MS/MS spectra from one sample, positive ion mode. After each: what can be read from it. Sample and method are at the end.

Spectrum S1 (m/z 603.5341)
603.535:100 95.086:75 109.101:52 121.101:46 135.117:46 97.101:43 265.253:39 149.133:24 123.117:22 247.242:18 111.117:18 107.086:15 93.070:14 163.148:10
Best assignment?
Ion formula C39H71O4+; adduct and structure open. Likely class: Glycerolipids. tR 70.8 min.
Peak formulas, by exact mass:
603.535 precursor
265.253 C18H33O+
247.242 C18H31+
163.148 C12H19+
149.133 C11H17+
135.117 C10H15+
123.117 C9H15+
121.101 C9H13+
111.117 C8H15+
109.101 C8H13+
107.086 C8H11+
97.101 C7H13+
95.086 C7H11+
93.070 C7H9+

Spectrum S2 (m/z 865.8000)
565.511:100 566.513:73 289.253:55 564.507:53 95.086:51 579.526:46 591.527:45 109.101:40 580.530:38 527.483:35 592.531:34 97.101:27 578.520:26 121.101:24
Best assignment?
C53H105N2O6+ fits the precursor and fragments; [M+NH4]+ of C53H101NO6. Structure not assigned. tR 70.9 min.
Peak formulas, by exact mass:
592.531 C37H70NO4+
580.530 C36H70NO4+
566.513 C35H68NO4+
289.253 C20H33O+
121.101 C9H13+
109.101 C8H13+
97.101 C7H13+
95.086 C7H11+

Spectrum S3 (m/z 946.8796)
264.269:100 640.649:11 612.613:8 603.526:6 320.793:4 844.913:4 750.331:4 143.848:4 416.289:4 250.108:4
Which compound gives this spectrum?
Ion formula C60H116NO6+; adduct and structure open. Likely class: Glycerolipids. tR 71.1 min.
Peak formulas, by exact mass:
264.269 C18H34N+

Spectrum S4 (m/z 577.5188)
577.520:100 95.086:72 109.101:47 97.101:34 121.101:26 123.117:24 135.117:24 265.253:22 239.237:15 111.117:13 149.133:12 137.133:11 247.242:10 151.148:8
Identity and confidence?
Ion formula C37H69O4+; adduct and structure open. Likely class: Glycerolipids. tR 71.3 min.
Peak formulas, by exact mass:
577.520 precursor
265.253 C18H33O+
247.242 C18H31+
239.237 C16H31O+
151.148 C11H19+
149.133 C11H17+
137.133 C10H17+
135.117 C10H15+
123.117 C9H15+
121.101 C9H13+
111.117 C8H15+
109.101 C8H13+
97.101 C7H13+
95.086 C7H11+

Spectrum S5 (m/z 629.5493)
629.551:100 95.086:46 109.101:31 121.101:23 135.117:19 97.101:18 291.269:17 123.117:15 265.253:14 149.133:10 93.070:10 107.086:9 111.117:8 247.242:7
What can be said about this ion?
Best ion formula, uncertain: C41H73O4+. tR 71.3 min.
Peak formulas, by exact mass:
629.551 precursor
291.269 C20H35O+
265.253 C18H33O+
247.242 C18H31+
149.133 C11H17+
135.117 C10H15+
123.117 C9H15+
121.101 C9H13+
111.117 C8H15+
109.101 C8H13+
107.086 C8H11+
97.101 C7H13+
95.086 C7H11+
93.070 C7H9+

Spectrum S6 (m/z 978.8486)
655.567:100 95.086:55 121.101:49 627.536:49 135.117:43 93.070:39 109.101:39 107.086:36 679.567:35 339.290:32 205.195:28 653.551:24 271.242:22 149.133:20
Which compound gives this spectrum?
Level 3: TG 60:7 | C63H108O6 | [M+NH4]+. tR 71.3 min.
Peak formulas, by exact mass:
679.567 C45H75O4+
655.567 C43H75O4+
653.551 C43H73O4+
627.536 C41H71O4+
339.290 C21H39O3+
271.242 C20H31+
205.195 C15H25+
149.133 C11H17+
135.117 C10H15+
121.101 C9H13+
109.101 C8H13+
107.086 C8H11+
95.086 C7H11+
93.070 C7H9+

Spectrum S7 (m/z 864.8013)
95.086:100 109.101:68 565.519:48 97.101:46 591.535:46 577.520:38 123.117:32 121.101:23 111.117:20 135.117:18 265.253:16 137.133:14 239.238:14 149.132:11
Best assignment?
[M+NH4]+ of TG 51:1, C54H102O6 (rule-based lipid annotation). Sum composition; the individual chains are not resolved. tR 71.3 min.
Peak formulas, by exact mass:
591.535 C38H71O4+
577.520 C37H69O4+
565.519 C36H69O4+
265.253 C18H33O+
239.238 C16H31O+
149.132 C11H17+
137.133 C10H17+
135.117 C10H15+
123.117 C9H15+
121.101 C9H13+
111.117 C8H15+
109.101 C8H13+
97.101 C7H13+
95.086 C7H11+

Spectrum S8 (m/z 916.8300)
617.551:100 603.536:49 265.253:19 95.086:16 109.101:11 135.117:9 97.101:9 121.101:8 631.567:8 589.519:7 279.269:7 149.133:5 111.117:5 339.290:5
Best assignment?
triacylglycerol; TG 55:3; C58H106O6; [M+NH4]+. tR 71.4 min.
Peak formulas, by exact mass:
631.567 C41H75O4+
617.551 C40H73O4+
603.536 C39H71O4+
589.519 C38H69O4+
339.290 C21H39O3+
279.269 C19H35O+
265.253 C18H33O+
149.133 C11H17+
135.117 C10H15+
121.101 C9H13+
111.117 C8H15+
109.101 C8H13+
97.101 C7H13+
95.086 C7H11+

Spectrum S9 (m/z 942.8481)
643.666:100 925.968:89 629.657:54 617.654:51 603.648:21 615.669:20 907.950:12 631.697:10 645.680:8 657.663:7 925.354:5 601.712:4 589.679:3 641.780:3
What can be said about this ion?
Ion formula C60H112NO6+; adduct and structure open. Likely class: Glycerolipids. tR 71.6 min.
Peak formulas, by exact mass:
629.657 C44H85O+
603.648 C42H83O+

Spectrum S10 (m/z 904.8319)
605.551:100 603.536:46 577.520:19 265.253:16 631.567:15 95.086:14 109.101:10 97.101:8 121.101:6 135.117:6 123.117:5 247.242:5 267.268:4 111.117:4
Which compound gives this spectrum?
triacylglycerol; TG 54:2; C57H106O6; [M+NH4]+. tR 71.8 min.
Peak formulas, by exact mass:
631.567 C41H75O4+
605.551 C39H73O4+
603.536 C39H71O4+
577.520 C37H69O4+
265.253 C18H33O+
247.242 C18H31+
135.117 C10H15+
123.117 C9H15+
121.101 C9H13+
109.101 C8H13+
97.101 C7H13+
95.086 C7H11+

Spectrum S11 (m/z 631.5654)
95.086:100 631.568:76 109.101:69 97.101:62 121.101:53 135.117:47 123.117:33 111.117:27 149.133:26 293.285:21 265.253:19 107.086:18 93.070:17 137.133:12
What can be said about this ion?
Ion formula C41H75O4+; adduct and structure open. Likely class: Glycerolipids. tR 71.8 min.
Peak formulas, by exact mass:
631.568 precursor
293.285 C20H37O+
265.253 C18H33O+
149.133 C11H17+
137.133 C10H17+
135.117 C10H15+
123.117 C9H15+
121.101 C9H13+
111.117 C8H15+
109.101 C8H13+
107.086 C8H11+
97.101 C7H13+
95.086 C7H11+
93.070 C7H9+

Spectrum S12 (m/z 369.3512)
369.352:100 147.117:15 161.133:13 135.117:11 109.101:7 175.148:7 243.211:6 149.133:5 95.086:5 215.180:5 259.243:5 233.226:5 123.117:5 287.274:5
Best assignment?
Ion formula C27H45+; adduct and structure open. Likely class: Steroids and steroid derivatives. tR 71.8 min.
Peak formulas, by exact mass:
369.352 precursor
287.274 C21H35+ (C6H10 lost)
259.243 C19H31+
243.211 C18H27+
233.226 C17H29+
215.180 C16H23+
175.148 C13H19+
161.133 C12H17+
149.133 C11H17+
147.117 C11H15+
135.117 C10H15+
123.117 C9H15+
109.101 C8H13+
95.086 C7H11+

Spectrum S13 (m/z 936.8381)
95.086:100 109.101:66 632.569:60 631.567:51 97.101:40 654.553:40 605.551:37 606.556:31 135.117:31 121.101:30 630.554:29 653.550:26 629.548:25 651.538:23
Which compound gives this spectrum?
Ion formula C61H110NO5+; adduct and structure open. Another ion of the same compound would help confirm this. tR 72.0 min.
Peak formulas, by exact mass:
653.550 C43H73O4+
651.538 C43H71O4+
631.567 C41H75O4+
605.551 C39H73O4+
135.117 C10H15+
121.101 C9H13+
109.101 C8H13+
97.101 C7H13+
95.086 C7H11+

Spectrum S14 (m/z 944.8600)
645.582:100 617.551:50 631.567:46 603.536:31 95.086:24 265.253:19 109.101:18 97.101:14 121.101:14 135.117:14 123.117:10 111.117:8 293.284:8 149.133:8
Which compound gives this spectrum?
triacylglycerol; TG 57:3; C60H110O6; [M+NH4]+. tR 72.0 min.
Peak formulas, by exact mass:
645.582 C42H77O4+
631.567 C41H75O4+
617.551 C40H73O4+
603.536 C39H71O4+
293.284 C20H37O+
265.253 C18H33O+
149.133 C11H17+
135.117 C10H15+
123.117 C9H15+
121.101 C9H13+
111.117 C8H15+
109.101 C8H13+
97.101 C7H13+
95.086 C7H11+

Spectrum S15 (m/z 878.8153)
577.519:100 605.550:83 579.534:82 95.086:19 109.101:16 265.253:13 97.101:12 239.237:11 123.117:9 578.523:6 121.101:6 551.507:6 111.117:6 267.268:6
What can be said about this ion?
Level 3: TG 52:1 | C55H104O6 | [M+NH4]+. Only the total of carbons and double bonds is known. tR 72.0 min.
Peak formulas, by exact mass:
605.550 C39H73O4+
579.534 C37H71O4+
577.519 C37H69O4+
551.507 C35H67O4+
267.268 C18H35O+
265.253 C18H33O+
239.237 C16H31O+
123.117 C9H15+
121.101 C9H13+
111.117 C8H15+
109.101 C8H13+
97.101 C7H13+
95.086 C7H11+

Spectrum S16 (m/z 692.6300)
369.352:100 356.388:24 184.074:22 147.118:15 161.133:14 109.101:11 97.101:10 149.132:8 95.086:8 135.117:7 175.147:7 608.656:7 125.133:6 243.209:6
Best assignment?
Ion formula C47H82NO2+; adduct and structure open. Likely class: Steroids and steroid derivatives. tR 72.1 min.
Peak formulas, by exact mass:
369.352 C27H45+
356.388 C23H50NO+
161.133 C12H17+
149.132 C11H17+
147.118 C11H15+
135.117 C10H15+
125.133 C9H17+
109.101 C8H13+
97.101 C7H13+
95.086 C7H11+

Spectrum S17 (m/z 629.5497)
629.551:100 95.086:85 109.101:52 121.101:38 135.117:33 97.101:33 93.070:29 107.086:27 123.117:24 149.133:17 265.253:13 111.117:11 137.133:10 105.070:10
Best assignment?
Best ion formula, uncertain: C41H73O4+. tR 72.3 min.
Peak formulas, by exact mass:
629.551 precursor
265.253 C18H33O+
149.133 C11H17+
137.133 C10H17+
135.117 C10H15+
123.117 C9H15+
121.101 C9H13+
111.117 C8H15+
109.101 C8H13+
107.086 C8H11+
105.070 C8H9+
97.101 C7H13+
95.086 C7H11+
93.070 C7H9+

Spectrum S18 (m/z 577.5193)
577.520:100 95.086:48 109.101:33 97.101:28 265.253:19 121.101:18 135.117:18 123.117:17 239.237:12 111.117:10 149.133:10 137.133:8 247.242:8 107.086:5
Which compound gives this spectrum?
Ion formula C37H69O4+; adduct and structure open. Likely class: Glycerolipids. tR 72.3 min.
Peak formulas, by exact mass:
577.520 precursor
265.253 C18H33O+
247.242 C18H31+
239.237 C16H31O+
149.133 C11H17+
137.133 C10H17+
135.117 C10H15+
123.117 C9H15+
121.101 C9H13+
111.117 C8H15+
109.101 C8H13+
107.086 C8H11+
97.101 C7H13+
95.086 C7H11+

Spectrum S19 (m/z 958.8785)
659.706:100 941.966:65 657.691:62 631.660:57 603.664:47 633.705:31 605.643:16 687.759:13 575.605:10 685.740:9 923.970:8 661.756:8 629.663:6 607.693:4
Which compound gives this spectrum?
Ion formula C61H116NO6+; adduct and structure open. Likely class: Glycerolipids. tR 72.6 min.
Peak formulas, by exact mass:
661.756 C47H97+
659.706 C46H91O+
657.691 C46H89O+
629.663 C44H85O+

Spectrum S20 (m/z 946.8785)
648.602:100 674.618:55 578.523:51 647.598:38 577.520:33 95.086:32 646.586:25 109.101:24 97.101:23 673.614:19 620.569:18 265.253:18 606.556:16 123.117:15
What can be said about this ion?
[M+NH4]+ of TG 57:2, C60H112O6 (rule-based lipid annotation). tR 72.6 min.
Peak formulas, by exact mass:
673.614 C44H81O4+
647.598 C42H79O4+
577.520 C37H69O4+
265.253 C18H33O+
123.117 C9H15+
109.101 C8H13+
97.101 C7H13+
95.086 C7H11+

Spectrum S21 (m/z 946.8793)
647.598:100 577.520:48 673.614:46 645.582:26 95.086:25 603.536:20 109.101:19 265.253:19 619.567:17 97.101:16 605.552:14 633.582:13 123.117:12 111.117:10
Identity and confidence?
Level 3: TG 57:2 | C60H112O6 | [M+NH4]+. Sum composition; the individual chains are not resolved. tR 72.7 min.
Peak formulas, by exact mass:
673.614 C44H81O4+
647.598 C42H79O4+
645.582 C42H77O4+
633.582 C41H77O4+
619.567 C40H75O4+
605.552 C39H73O4+
603.536 C39H71O4+
577.520 C37H69O4+
265.253 C18H33O+
123.117 C9H15+
111.117 C8H15+
109.101 C8H13+
97.101 C7H13+
95.086 C7H11+

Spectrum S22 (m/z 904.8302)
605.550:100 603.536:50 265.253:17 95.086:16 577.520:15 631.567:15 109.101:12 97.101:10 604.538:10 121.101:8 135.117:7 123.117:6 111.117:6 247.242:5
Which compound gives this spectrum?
Lipid: TG 54:2 (C57H106O6, [M+NH4]+). tR 72.8 min.
Peak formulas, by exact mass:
631.567 C41H75O4+
605.550 C39H73O4+
603.536 C39H71O4+
577.520 C37H69O4+
265.253 C18H33O+
247.242 C18H31+
135.117 C10H15+
123.117 C9H15+
121.101 C9H13+
111.117 C8H15+
109.101 C8H13+
97.101 C7H13+
95.086 C7H11+

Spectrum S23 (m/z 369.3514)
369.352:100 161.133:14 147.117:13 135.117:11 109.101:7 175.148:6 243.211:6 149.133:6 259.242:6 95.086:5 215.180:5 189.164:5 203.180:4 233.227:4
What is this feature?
Ion formula C27H45+; adduct and structure open. Likely class: Steroids and steroid derivatives. tR 72.8 min.
Peak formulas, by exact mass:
369.352 precursor
259.242 C19H31+
243.211 C18H27+
233.227 C17H29+
215.180 C16H23+
203.180 C15H23+
189.164 C14H21+
175.148 C13H19+
161.133 C12H17+
149.133 C11H17+
147.117 C11H15+
135.117 C10H15+
109.101 C8H13+
95.086 C7H11+

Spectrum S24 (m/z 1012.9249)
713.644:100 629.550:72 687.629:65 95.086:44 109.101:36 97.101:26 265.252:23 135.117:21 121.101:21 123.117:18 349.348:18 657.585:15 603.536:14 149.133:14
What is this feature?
[M+NH4]+ of TG 62:4, C65H118O6 (rule-based lipid annotation). tR 73.0 min.
Peak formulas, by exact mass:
713.644 C47H85O4+
687.629 C45H83O4+
657.585 C43H77O4+
629.550 C41H73O4+
603.536 C39H71O4+
349.348 C24H45O+
265.252 C18H33O+
149.133 C11H17+
135.117 C10H15+
123.117 C9H15+
121.101 C9H13+
109.101 C8H13+
97.101 C7H13+
95.086 C7H11+

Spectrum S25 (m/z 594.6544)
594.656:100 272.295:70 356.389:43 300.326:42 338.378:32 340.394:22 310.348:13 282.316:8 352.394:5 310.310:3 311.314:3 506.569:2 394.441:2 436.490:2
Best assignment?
Ion formula C40H84NO+; adduct and structure open. Likely class: Organonitrogen compounds. tR 73.1 min.
Peak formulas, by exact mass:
594.656 precursor
356.389 C23H50NO+
352.394 C24H50N+
340.394 C23H50N+
338.378 C23H48N+
310.348 C21H44N+
300.326 C19H42NO+
282.316 C19H40N+
272.295 C17H38NO+

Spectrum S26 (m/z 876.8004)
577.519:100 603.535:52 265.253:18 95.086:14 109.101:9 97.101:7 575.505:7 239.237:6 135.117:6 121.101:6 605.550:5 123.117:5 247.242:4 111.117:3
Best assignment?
[M+NH4]+ of TG 52:2, C55H102O6 (rule-based lipid annotation). tR 73.1 min.
Peak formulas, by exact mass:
605.550 C39H73O4+
603.535 C39H71O4+
577.519 C37H69O4+
575.505 C37H67O4+
265.253 C18H33O+
247.242 C18H31+
239.237 C16H31O+
135.117 C10H15+
123.117 C9H15+
121.101 C9H13+
109.101 C8H13+
97.101 C7H13+
95.086 C7H11+

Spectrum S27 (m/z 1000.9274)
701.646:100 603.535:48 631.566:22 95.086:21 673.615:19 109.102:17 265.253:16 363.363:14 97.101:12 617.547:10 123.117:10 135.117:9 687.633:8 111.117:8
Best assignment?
Level 3: TG 61:3 | C64H118O6 | [M+NH4]+. tR 73.2 min.
Peak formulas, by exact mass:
701.646 C46H85O4+
687.633 C45H83O4+
673.615 C44H81O4+
631.566 C41H75O4+
603.535 C39H71O4+
363.363 C25H47O+
265.253 C18H33O+
135.117 C10H15+
123.117 C9H15+
111.117 C8H15+
109.102 C8H13+
97.101 C7H13+
95.086 C7H11+

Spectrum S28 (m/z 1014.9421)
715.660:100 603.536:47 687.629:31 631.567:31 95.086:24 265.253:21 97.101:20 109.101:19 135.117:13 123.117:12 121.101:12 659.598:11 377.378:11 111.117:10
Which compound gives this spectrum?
Lipid: TG 62:3 (C65H120O6, [M+NH4]+). tR 73.3 min.
Peak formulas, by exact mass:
715.660 C47H87O4+
687.629 C45H83O4+
659.598 C43H79O4+
631.567 C41H75O4+
603.536 C39H71O4+
377.378 C26H49O+
265.253 C18H33O+
135.117 C10H15+
123.117 C9H15+
121.101 C9H13+
111.117 C8H15+
109.101 C8H13+
97.101 C7H13+
95.086 C7H11+

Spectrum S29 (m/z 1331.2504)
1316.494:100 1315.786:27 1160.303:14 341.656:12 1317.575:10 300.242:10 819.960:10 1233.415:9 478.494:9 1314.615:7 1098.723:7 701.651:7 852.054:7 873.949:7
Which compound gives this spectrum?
Unknown. tR 75.0 min.

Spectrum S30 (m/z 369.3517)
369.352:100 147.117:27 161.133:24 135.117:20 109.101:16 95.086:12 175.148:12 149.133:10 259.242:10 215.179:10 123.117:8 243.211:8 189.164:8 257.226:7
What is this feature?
Ion formula C27H45+; adduct and structure open. Likely class: Steroids and steroid derivatives. tR 75.0 min.
Peak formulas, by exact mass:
369.352 precursor
259.242 C19H31+
257.226 C19H29+
243.211 C18H27+
215.179 C16H23+
189.164 C14H21+
175.148 C13H19+
161.133 C12H17+
149.133 C11H17+
147.117 C11H15+
135.117 C10H15+
123.117 C9H15+
109.101 C8H13+
95.086 C7H11+

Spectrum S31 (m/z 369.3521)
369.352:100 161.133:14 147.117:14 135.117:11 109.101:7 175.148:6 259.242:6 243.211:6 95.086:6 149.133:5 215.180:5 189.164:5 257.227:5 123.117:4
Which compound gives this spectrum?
Ion formula C27H45+; adduct and structure open. Likely class: Steroids and steroid derivatives. tR 76.1 min.
Peak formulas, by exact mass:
369.352 precursor
259.242 C19H31+
257.227 C19H29+
243.211 C18H27+
215.180 C16H23+
189.164 C14H21+
175.148 C13H19+
161.133 C12H17+
149.133 C11H17+
147.117 C11H15+
135.117 C10H15+
123.117 C9H15+
109.101 C8H13+
95.086 C7H11+

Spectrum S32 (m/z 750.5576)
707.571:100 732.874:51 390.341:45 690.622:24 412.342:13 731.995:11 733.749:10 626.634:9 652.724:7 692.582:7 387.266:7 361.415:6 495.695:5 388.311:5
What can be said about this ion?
Not annotated. tR 76.4 min.

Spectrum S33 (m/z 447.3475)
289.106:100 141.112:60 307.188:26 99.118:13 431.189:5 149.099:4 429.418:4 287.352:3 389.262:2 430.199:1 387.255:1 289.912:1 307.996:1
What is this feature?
Not annotated. tR 76.6 min.

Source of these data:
Organism: Homo sapiens
Instrument: LTQ Orbitrap Velos
Method: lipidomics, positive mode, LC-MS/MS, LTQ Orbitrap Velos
Time: 0 h
Extract: MPLEx chloroform/methanol, lipid phase
Treatment: mock infection
Material: primary human airway epithelial cells
Project: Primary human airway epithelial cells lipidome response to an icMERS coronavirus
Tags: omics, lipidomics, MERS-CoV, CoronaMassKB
